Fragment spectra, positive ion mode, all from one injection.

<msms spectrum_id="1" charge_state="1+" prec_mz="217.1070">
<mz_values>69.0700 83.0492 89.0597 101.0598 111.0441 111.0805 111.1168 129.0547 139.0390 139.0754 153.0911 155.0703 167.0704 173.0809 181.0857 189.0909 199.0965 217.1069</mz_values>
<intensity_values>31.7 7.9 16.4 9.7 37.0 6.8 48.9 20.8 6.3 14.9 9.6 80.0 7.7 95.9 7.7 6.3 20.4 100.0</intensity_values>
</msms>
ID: C10H17O5+; most likely C10H16O5 as [M+H]+. No structure assigned. Estimated probability 0.83. Retention 611 s.
Peak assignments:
- 69.0700 C5H9+
- 83.0492 C5H7O+
- 89.0597 C4H9O2+
- 101.0598 C5H9O2+
- 111.0441 C6H7O2+
- 111.0805 C7H11O+
- 111.1168 C8H15+
- 129.0547 C6H9O3+ (C4H8O2 lost)
- 139.0390 C7H7O3+ (C3H10O2 lost)
- 139.0754 C8H11O2+ (C2H6O3 lost)
- 153.0911 C9H13O2+ (CH2O2 + H2O lost)
- 155.0703 C8H11O3+ (C2H6O2 lost)
- 167.0704 C9H11O3+ (CH6O2 lost)
- 173.0809 C8H13O4+ (C2H4O lost)
- 181.0857 C10H13O3+ (2 H2O lost)
- 199.0965 C10H15O4+ (H2O lost)
- 217.1069 C10H17O5+ (precursor)

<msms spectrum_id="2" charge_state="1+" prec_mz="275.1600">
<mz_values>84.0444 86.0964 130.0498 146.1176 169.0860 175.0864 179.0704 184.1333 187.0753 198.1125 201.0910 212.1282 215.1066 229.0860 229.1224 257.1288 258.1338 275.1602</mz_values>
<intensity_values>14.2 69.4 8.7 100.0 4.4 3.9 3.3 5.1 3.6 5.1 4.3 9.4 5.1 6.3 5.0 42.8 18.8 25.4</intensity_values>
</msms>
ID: C12H23N2O5+; most likely C12H22N2O5 as [M+H]+. No structure assigned. Estimated probability 0.95. Retention 612 s.
Peak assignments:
- 84.0444 C4H6NO+
- 86.0964 C5H12N+
- 130.0498 C5H8NO3+
- 146.1176 C7H16NO2+
- 169.0860 C9H13O3+
- 184.1333 C10H18NO2+ (C2H5NO3 lost)
- 198.1125 C10H16NO3+ (C2H7NO2 lost)
- 212.1282 C11H18NO3+ (CH5NO2 lost)
- 275.1602 C12H23N2O5+ (precursor)
Candidates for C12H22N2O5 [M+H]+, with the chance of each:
- COC(=O)C(CC(C)C)NC(=O)CCC(N)C(=O)O (in silico): 23%
- none of these: 77%

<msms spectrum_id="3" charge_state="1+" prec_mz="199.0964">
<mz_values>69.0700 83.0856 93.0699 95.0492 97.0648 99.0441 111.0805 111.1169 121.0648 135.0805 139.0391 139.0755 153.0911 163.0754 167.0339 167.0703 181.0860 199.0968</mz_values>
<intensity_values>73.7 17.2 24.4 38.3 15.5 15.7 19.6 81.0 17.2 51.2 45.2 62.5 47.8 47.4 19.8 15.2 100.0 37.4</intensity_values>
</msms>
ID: The ion is C10H15O4+. Estimated probability 1.00. Retention 613 s.
Peak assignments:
- 69.0700 C5H9+
- 83.0856 C6H11+
- 93.0699 C7H9+
- 95.0492 C6H7O+
- 97.0648 C6H9O+
- 99.0441 C5H7O2+
- 111.0805 C7H11O+ (C3H4O3 lost)
- 111.1169 C8H15+ (C2O4 lost)
- 121.0648 C8H9O+ (C2H6O3 lost)
- 135.0805 C9H11O+ (CH2O2 + H2O lost)
- 139.0391 C7H7O3+ (C3H8O lost)
- 139.0755 C8H11O2+ (C2H4O2 lost)
- 153.0911 C9H13O2+ (CH2O2 lost)
- 163.0754 C10H11O2+ (2 H2O lost)
- 167.0703 C9H11O3+ (CH4O lost)
- 181.0860 C10H13O3+ (H2O lost)
- 199.0968 C10H15O4+ (precursor)

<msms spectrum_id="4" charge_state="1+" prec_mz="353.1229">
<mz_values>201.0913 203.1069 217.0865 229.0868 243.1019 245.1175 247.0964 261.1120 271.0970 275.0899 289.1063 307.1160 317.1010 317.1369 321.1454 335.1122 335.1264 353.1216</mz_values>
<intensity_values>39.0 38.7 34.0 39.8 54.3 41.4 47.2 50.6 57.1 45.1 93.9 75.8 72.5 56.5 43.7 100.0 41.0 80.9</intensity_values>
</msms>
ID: C17H21O8+; most likely C17H20O8 as [M+H]+. No structure assigned. Estimated probability 0.91. Retention 615 s.
Peak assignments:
- 201.0913 C13H13O2+
- 203.1069 C13H15O2+
- 217.0865 C13H13O3+
- 229.0868 C14H13O3+
- 243.1019 C15H15O3+
- 245.1175 C15H17O3+
- 247.0964 C14H15O4+
- 261.1120 C15H17O4+ (C2H4O4 lost)
- 271.0970 C16H15O4+ (CH6O4 lost)
- 289.1063 C16H17O5+ (CH2O2 + H2O lost)
- 335.1122 C17H19O7+ (H2O lost)
- 353.1216 C17H21O8+ (precursor)

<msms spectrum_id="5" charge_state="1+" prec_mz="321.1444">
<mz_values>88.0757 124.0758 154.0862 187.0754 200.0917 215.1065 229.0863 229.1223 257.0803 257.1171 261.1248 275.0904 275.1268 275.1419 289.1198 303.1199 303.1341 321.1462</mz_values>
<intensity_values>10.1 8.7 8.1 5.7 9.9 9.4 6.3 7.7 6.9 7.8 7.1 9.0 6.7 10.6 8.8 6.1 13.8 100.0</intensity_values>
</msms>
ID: The ion is C16H21N2O5+. Estimated probability 1.00. Retention 615 s.
Peak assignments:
- 88.0757 C4H10NO+
- 124.0758 C7H10NO+
- 154.0862 C8H12NO2+
- 187.0754 C12H11O2+
- 200.0917 C9H14NO4+
- 215.1065 C14H15O2+
- 229.0863 C14H13O3+ (C2H8N2O2 lost)
- 229.1223 C15H17O2+ (CH4N2O3 lost)
- 257.0803 C15H13O4+ (CH8N2O lost)
- 303.1341 C16H19N2O4+ (H2O lost)
- 321.1462 C16H21N2O5+ (precursor)

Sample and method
Source given for the study: environmental samples
Study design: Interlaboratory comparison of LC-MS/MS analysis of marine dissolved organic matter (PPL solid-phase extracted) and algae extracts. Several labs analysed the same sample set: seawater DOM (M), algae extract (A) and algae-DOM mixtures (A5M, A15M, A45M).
Method: laboratory 24
Material: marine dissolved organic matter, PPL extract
Extract: PPL solid-phase extraction
Dataset: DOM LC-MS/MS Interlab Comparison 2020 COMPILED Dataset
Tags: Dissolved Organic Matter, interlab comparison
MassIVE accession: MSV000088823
